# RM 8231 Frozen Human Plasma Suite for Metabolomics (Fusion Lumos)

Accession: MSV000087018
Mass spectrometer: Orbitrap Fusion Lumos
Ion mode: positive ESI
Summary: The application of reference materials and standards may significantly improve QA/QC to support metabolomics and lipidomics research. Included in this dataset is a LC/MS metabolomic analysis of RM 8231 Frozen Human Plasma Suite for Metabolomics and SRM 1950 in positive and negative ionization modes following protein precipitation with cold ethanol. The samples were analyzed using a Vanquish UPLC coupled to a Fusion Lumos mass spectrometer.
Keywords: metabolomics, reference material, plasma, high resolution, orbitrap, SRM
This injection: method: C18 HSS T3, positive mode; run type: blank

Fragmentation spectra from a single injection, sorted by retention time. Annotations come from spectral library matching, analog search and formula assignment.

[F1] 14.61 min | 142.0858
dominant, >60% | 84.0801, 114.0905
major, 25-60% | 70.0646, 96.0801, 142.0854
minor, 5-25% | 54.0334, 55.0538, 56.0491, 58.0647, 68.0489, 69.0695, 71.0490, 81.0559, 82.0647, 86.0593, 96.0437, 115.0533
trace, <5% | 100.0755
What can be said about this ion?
Ion formula C7H12NO2+; adduct and structure open.

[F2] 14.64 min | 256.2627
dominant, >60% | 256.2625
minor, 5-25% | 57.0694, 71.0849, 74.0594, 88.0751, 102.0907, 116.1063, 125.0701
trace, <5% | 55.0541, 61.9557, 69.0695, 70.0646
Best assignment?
Tentative: Palmitamide (C16H33NO, [M+H]+), CCCCCCCCCCCCCCCC(N)=O, or a close isomer. Chain, branch and double-bond positions are not determined. (Lipids and lipid-like molecules / Fatty Acyls)

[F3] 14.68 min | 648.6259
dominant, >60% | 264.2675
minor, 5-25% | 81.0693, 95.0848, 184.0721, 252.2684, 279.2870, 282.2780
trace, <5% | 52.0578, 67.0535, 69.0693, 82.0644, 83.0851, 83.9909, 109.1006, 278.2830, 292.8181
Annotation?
Fragments: 282.2780 C18H36NO+, 264.2675 C18H34N+, 109.1006 C8H13+, 95.0848 C7H11+, 82.0644 C5H8N+, 81.0693 C6H9+. Head-group and chain ions give ceramide: Cer 18:1;O2/24:1, C42H81NO3, [M+H]+.

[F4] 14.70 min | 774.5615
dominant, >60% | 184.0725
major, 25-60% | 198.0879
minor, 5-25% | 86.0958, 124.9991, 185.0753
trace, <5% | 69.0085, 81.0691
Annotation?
Fragments: 198.0879 C6H17NO4P+, 184.0725 C5H15NO4P+, 86.0958 C5H12N+. Ion formula C42H81NO9P+; adduct and structure open. Likely class: Glycerophospholipids.

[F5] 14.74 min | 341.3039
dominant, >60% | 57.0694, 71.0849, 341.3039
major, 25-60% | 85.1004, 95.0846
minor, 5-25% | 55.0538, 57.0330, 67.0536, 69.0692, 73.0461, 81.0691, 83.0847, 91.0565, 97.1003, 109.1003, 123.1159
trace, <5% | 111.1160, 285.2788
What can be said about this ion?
Assigned ions: 95.0846 C7H11+, 85.1004 C6H13+, 71.0849 C5H11+, 57.0694 C4H9+. Ion formula C21H41O3+; adduct and structure open. Likely class: Glycerolipids.

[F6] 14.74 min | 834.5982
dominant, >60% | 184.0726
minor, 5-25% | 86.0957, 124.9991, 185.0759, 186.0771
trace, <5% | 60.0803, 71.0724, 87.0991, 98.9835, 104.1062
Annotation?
Assigned ions: 184.0726 C5H15NO4P+, 86.0957 C5H12N+. Level 3: PC 40:6 | C48H84NO8P | [M+H]+.

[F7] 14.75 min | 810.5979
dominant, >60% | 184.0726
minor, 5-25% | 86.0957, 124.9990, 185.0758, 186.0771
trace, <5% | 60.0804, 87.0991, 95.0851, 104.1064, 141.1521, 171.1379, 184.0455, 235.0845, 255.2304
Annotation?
phosphatidylcholine; PC 38:4; C46H84NO8P; [M+H]+. Sum composition; the individual chains are not resolved.

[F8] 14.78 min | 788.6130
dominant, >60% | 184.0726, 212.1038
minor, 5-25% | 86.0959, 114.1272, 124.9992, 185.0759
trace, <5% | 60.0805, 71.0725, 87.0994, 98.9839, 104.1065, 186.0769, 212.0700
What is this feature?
Lipid: PC 36:1 (C44H86NO8P, [M+H]+).

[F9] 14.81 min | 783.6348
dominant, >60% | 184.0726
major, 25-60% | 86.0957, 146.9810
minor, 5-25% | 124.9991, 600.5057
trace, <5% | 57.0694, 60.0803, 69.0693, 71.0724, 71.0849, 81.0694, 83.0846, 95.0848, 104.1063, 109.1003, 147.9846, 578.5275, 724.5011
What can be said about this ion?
Main product ions: 600.5057 C35H71NO4P+, 184.0726 C5H15NO4P+, 124.9991 C2H6O4P+, 86.0957 C5H12N+. Likely formula C45H87N2O6P ([M+H]+, ion C45H88N2O6P+).

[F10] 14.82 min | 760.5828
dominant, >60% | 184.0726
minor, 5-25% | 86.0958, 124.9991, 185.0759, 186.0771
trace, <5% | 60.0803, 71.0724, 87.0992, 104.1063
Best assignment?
phosphatidylcholine; PC 34:1; C42H82NO8P; [M+H]+.

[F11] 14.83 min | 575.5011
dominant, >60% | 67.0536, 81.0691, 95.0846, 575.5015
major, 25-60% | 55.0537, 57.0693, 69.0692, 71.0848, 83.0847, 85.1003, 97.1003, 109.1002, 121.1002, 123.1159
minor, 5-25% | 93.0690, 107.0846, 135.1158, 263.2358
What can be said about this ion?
Main product ions: 95.0846 C7H11+, 81.0691 C6H9+. Ion formula C37H67O4+; adduct and structure open. Likely class: Glycerolipids.

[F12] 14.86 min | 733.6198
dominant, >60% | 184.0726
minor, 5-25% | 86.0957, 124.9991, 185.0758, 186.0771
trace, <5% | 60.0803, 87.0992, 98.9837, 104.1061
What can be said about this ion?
Lipid: SM 36:0;O2 (C41H85N2O6P, [M+H]+). Sum composition; the individual chains are not resolved.

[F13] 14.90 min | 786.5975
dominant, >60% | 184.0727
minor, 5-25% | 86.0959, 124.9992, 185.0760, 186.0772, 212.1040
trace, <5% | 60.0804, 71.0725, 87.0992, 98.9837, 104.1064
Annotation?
Level 3: PC 36:2 | C44H84NO8P | [M+H]+.

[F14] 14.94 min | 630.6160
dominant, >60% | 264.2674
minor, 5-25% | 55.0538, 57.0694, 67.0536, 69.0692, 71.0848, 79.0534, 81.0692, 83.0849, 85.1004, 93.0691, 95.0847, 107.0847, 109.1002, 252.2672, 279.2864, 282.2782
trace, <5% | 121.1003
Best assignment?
Head-group and chain ions give ceramide: Cer 18:1;O2/24:1, C42H81NO3, [M+H-H2O]+.

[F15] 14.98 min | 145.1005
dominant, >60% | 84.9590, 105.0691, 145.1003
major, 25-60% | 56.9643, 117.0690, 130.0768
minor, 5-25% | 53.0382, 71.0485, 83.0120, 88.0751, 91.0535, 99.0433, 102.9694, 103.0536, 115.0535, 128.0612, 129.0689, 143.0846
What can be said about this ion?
Peaks explained: 117.0690 C9H9+, 115.0535 C9H7+, 105.0691 C8H9+, 91.0535 C7H7+. Ion formula C11H13+; adduct and structure open.

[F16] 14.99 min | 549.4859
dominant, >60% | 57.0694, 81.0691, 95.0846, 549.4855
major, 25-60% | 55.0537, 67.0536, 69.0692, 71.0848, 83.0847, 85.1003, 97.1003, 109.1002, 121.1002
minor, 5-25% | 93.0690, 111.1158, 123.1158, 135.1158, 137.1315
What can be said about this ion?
Fragment formulas: 95.0846 C7H11+, 83.0847 C6H11+, 81.0691 C6H9+, 71.0848 C5H11+, 69.0692 C5H9+, 57.0694 C4H9+. Likely formula C35H66O5 ([M+H-H2O]+, ion C35H65O4+). Likely class: Glycerolipids.

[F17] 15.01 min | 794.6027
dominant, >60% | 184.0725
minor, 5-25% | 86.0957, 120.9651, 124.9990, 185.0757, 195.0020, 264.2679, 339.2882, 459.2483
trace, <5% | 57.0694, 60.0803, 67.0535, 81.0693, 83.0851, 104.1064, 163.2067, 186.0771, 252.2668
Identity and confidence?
Lipid: PC O-38:5 (C46H84NO7P, [M+H]+).

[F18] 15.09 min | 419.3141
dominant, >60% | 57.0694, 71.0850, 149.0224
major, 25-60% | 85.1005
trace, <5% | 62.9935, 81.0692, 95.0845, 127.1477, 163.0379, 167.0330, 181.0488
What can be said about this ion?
Fragments: 149.0224 C8H5O3+, 71.0850 C5H11+. Precursor ion composition C26H43O4+; no structure assigned.

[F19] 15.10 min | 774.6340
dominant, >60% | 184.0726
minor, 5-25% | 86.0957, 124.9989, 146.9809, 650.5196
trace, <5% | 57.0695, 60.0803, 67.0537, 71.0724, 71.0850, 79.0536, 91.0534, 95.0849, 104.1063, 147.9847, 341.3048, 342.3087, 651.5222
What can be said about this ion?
Likely formula C44H88NO7P ([M+H]+, ion C44H89NO7P+). Likely class: Glycerophospholipids.

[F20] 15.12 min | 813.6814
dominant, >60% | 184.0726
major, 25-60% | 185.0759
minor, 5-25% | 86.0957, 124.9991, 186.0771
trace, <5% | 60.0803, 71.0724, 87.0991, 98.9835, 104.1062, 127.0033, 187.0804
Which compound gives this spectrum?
[M+H]+ of SM 42:2;O2, C47H93N2O6P (rule-based lipid annotation).

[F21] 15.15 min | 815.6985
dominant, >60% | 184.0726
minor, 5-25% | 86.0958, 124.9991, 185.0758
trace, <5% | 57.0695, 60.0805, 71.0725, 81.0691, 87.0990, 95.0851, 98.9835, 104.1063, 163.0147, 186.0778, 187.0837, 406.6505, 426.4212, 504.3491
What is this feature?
Main product ions: 184.0726 C5H15NO4P+, 86.0958 C5H12N+. [M+H]+ of SM 42:1;O2, C47H95N2O6P (rule-based lipid annotation). Only the total of carbons and double bonds is known.

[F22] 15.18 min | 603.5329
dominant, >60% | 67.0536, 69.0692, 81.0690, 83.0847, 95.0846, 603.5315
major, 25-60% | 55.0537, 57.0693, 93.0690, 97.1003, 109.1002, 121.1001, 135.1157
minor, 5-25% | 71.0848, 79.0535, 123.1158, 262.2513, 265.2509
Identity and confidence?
Main product ions: 95.0846 C7H11+, 81.0690 C6H9+. Likely formula C39H72O5 ([M+H-H2O]+, ion C39H71O4+). Likely class: Glycerolipids.

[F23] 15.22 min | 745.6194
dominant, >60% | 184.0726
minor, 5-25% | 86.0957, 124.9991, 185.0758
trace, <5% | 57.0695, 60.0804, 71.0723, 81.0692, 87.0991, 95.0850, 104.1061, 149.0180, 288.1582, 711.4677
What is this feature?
Level 3: SM 37:1;O2 | C42H85N2O6P | [M+H]+.

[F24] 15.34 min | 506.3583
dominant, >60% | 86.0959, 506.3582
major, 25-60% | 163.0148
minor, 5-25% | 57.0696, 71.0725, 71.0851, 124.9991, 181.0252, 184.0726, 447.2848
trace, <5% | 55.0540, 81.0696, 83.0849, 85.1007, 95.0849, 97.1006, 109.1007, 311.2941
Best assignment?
Main product ions: 163.0148 C5H8O4P+, 124.9991 C2H6O4P+, 86.0959 C5H12N+. Ion formula C26H53NO6P+; adduct and structure open. Likely class: Glycerophospholipids.

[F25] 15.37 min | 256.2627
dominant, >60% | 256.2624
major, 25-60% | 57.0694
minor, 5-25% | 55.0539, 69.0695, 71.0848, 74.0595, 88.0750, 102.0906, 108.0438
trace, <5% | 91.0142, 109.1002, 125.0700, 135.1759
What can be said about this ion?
Peaks explained: 102.0906 C5H12NO+, 88.0750 C4H10NO+, 74.0595 C3H8NO+, 57.0694 C4H9+. Formula C16H33NO, ion [M+H]+. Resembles Palmitamide (CCCCCCCCCCCCCCCC(N)=O) but not peak for peak; possibly an isomer. The spectrum does not place double bonds or branches. Compound class: Lipids and lipid-like molecules > Fatty Acyls.

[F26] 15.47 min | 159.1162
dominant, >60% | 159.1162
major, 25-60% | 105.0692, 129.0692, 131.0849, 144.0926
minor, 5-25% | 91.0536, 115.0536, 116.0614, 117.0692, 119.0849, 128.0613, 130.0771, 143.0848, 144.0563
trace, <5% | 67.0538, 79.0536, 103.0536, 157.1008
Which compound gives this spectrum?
Main product ions: 131.0849 C10H11+, 129.0692 C10H9+. Ion formula C12H15+; adduct and structure open.

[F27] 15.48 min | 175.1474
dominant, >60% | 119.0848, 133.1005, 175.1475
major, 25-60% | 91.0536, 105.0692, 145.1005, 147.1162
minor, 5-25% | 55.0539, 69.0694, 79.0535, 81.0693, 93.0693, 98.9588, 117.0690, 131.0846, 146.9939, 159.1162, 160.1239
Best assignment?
Ion formula C13H19+; adduct and structure open.
Ranked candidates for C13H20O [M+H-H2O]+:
  2,5,5-trimethyl-1,3,6,7-tetrahydronaphthalen-2-ol, CC1(O)CC=C2C(=CCCC2(C)C)C1 (12%)
  CC1=CC2=CC(O)CC(C)(C)C2CC1 (in silico) (3%)
  none of these (85%)

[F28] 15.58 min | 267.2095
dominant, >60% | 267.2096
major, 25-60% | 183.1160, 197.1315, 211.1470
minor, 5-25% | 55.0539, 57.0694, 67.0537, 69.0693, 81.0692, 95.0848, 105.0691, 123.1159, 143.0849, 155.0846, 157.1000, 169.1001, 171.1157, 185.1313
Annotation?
Ion formula C20H27+; adduct and structure open.

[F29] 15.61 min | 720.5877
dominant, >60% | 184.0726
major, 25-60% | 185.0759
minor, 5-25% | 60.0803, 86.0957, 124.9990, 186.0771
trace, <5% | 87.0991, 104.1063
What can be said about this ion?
Fragments: 184.0726 C5H15NO4P+, 124.9990 C2H6O4P+, 86.0957 C5H12N+, 60.0803 C3H10N+. Lipid: PC O-32:0 (C40H82NO7P, [M+H]+). Sum composition; the individual chains are not resolved.
